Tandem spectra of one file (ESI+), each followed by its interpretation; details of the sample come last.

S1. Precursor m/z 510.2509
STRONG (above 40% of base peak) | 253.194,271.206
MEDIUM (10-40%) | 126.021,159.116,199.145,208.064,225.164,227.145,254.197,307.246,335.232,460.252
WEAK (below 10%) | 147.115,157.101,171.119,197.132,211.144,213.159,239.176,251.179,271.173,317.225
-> Level 3: related to the [M+H]+ ion of (((3a,7a,12a)-3,7,12-trihydroxy-24-oxocholan-22-en-24-yl)amino)ethanesulfonic acid, CC(C=CC(=O)NCCS(=O)(=O)O)C1CCC2C3C(O)CC4CC(O)CCC4(C)C3CC(O)C12C, with -H4 (-4.0313 Da). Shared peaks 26, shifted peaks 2. So [M+H]+ of C26H39NO7S. Suggests four fewer hydrogens (two more double bonds or rings). The link is tentative. Eluted at 4.0 min.
Assigned peaks: 335.232: C24H31O+ | 253.194: C19H25+ | 239.176: C18H23+ | 227.145: C13H23OS+ | 211.144: C16H19+ | 208.064: C7H14NO4S+ | 199.145: C15H19+ | 197.132: C15H17+ | 171.119: C10H19S+ | 159.116: C12H15+ | 157.101: C12H13+ | 147.115: C11H15+ | 126.021: C2H8NO3S+

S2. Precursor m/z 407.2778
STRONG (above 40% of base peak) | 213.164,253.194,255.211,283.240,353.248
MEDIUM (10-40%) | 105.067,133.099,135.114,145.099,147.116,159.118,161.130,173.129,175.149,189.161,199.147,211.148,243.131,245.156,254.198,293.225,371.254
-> Ion formula C24H39O5+; adduct and structure open. Likely class: Steroids and steroid derivatives. Eluted at 4.5 min.
Assigned peaks: 371.254: C24H35O3+ (2 H2O lost) | 353.248: C24H33O2+ (3 H2O lost) | 293.225: C22H29+ | 283.240: C21H31+ | 255.211: C19H27+ | 211.148: C16H19+ | 199.147: C15H19+ | 189.161: C14H21+ | 161.130: C12H17+ | 147.116: C11H15+ | 145.099: C11H13+ | 133.099: C10H13+

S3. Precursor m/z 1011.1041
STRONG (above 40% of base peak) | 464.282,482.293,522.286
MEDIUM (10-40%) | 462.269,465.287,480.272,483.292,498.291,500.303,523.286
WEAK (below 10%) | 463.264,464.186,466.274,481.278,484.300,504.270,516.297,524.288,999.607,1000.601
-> Unknown. Eluted at 4.7 min.

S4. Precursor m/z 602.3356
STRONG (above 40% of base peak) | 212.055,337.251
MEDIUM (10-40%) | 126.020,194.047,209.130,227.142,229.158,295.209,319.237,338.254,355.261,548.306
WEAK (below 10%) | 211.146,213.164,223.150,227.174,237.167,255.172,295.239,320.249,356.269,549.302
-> Level 3: related to the [M+H]+ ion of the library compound, CC(CCC(=O)NC(CS(=O)(=O)O)C(=O)O)C1CCC2C3C(O)CC4CC(O)CCC4(C)C3CC(O)C12C, with +C3H6 (+42.0470 Da). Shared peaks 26, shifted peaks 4. Ion C30H52NO9S+, neutral C30H51NO9S. Treat the relationship as a lead only. Eluted at 4.8 min.
Assigned peaks: 549.302: C27H49O9S+ (C3H3N lost) | 337.251: C21H37OS+ | 319.237: C24H31+ | 295.239: C22H31+ | 255.172: C18H23O+ | 227.142: C16H19O+ | 223.150: C14H23S+ | 211.146: C16H19+ | 209.130: C16H17+

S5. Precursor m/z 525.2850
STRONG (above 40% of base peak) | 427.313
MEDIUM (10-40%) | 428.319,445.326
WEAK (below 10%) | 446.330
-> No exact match. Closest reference: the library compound, CC(CCC(CCO)OS(=O)(=O)O)C1CCC2C3C(O)CC4CC(O)CCC4(C)C3CC(O)C12C ([M+Na]+ 541.2806), shifted by -15.9949 (-O). 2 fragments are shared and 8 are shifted. Likely C26H46O7S, observed as [M+Na]+. Reads as one oxygen fewer (a deoxy form). The scaffold is a hypothesis. Eluted at 5.1 min.
Assigned peaks: 445.326: C26H46NaO4+ (SO3 lost) | 427.313: C26H44NaO3+ (H2O4S lost)

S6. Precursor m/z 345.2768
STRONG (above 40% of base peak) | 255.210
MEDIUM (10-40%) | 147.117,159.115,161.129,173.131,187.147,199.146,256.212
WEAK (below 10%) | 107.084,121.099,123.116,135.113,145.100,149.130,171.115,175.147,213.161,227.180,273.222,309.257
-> Ion formula C23H37O2+; adduct and structure open. Likely class: Steroids and steroid derivatives. Eluted at 5.5 min.
Chance of each structure for C23H36O2 [M+H]+: CC(=O)C(C)C1CCC2C3CC=C4CC(O)CCC4(C)C3CCC12C (0.19) | something else (0.81)
Assigned peaks: 309.257: C23H33+ (2 H2O lost) | 273.222: C19H29O+ (C4H8O lost) | 255.210: C19H27+ (C4H10O2 lost) | 227.180: C17H23+ | 213.161: C16H21+ | 199.146: C15H19+ | 187.147: C14H19+ | 175.147: C13H19+ | 173.131: C13H17+ | 171.115: C13H15+ | 159.115: C12H15+ | 149.130: C11H17+ | 147.117: C11H15+ | 145.100: C11H13+ | 123.116: C9H15+ | 121.099: C9H13+ | 107.084: C8H11+

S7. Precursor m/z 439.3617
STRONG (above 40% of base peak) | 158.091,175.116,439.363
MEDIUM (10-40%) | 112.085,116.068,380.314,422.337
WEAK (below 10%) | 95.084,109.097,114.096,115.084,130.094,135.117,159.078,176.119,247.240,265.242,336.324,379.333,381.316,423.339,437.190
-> C24H47N4O3+; most likely C24H46N4O3 as [M+H]+. No structure assigned. Likely class: Carboxylic acids and derivatives. Eluted at 5.7 min.
Assigned peaks: 439.363: C24H47N4O3+ (precursor) | 422.337: C24H44N3O3+ (NH3 lost) | 380.314: C23H42NO3+ (CH5N3 lost) | 379.333: C23H43N2O2+ (CH4N2O lost) | 336.324: C22H42NO+ | 247.240: C18H31+ | 175.116: C6H15N4O2+ | 158.091: C6H12N3O2+ | 135.117: C10H15+ | 115.084: C5H11N2O+ | 112.085: C5H10N3+ | 95.084: C7H11+

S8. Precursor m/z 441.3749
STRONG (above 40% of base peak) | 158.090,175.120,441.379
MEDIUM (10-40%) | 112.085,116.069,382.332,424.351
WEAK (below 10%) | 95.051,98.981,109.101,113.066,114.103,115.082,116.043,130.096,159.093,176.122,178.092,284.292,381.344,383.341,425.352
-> [M+H]+ of C24H48N4O3: CCCCCCCCCCCCCCCCCC(=O)NC(CCCN=C(N)N)C(=O)O, or an isomer much like it. Likely class: Carboxylic acids and derivatives. Eluted at 6.0 min.
Chance of each structure for C24H48N4O3 [M+H]+: CCCCCCCCCCCCCCCCCC(=O)NC(CCCN=C(N)N)C(=O)O (0.26) | something else (0.74)
Assigned peaks: 441.379: C24H49N4O3+ (precursor) | 424.351: C24H46N3O3+ (NH3 lost) | 382.332: C23H44NO3+ (CH5N3 lost) | 381.344: C23H45N2O2+ (CH4N2O lost) | 284.292: C18H38NO+ | 158.090: C6H12N3O2+ | 130.096: C5H12N3O+ | 116.069: C5H10NO2+ | 116.043: C3H6N3O2+ | 112.085: C5H10N3+ | 109.101: C8H13+

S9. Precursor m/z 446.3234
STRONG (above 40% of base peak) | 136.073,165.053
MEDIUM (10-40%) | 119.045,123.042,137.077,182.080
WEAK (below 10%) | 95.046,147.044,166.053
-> Ion formula C27H44NO4+; adduct and structure open. Likely class: Carboxylic acids and derivatives. Eluted at 6.9 min.
Assigned peaks: 182.080: C9H12NO3+ | 165.053: C9H9O3+ | 147.044: C9H7O2+ | 136.073: C8H10NO+ | 123.042: C7H7O2+

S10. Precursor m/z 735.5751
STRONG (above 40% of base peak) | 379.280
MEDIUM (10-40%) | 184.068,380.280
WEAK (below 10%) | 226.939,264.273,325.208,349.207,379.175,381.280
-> Ion formula C42H80NaO8+; adduct and structure open. Likely class: Glycerolipids. Eluted at 7.3 min.

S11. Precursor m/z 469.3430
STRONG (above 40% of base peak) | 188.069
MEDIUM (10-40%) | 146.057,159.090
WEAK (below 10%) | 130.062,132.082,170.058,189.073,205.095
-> Ion formula C29H45N2O3+; adduct and structure open. Likely class: Carboxylic acids and derivatives. Eluted at 7.4 min.
Assigned peaks: 205.095: C11H13N2O2+ | 188.069: C11H10NO2+ | 170.058: C11H8NO+ | 159.090: C10H11N2+

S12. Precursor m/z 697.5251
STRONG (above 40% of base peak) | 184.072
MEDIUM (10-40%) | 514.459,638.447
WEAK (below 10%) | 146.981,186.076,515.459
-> Ion formula C37H75N2NaO6P+; adduct and structure open. Eluted at 8.0 min.
Assigned peaks: 638.447: C34H66NNaO6P+ (C3H9N lost)

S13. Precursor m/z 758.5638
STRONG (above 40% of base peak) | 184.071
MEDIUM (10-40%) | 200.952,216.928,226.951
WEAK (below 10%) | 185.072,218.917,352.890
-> C42H81NO8P+; most likely C42H80NO8P as [M+H]+. No structure assigned. Likely class: Glycerophospholipids. Eluted at 8.8 min.
Assigned peaks: 184.071: C5H15NO4P+

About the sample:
Source given for the study: animalia
Acquired on: maXis
Preparation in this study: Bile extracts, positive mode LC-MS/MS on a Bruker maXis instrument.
Method: positive mode LC-MS/MS, maXis
Material: bile
Project: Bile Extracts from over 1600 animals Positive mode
Tags: Bile Acids, Animals, Bile Salts
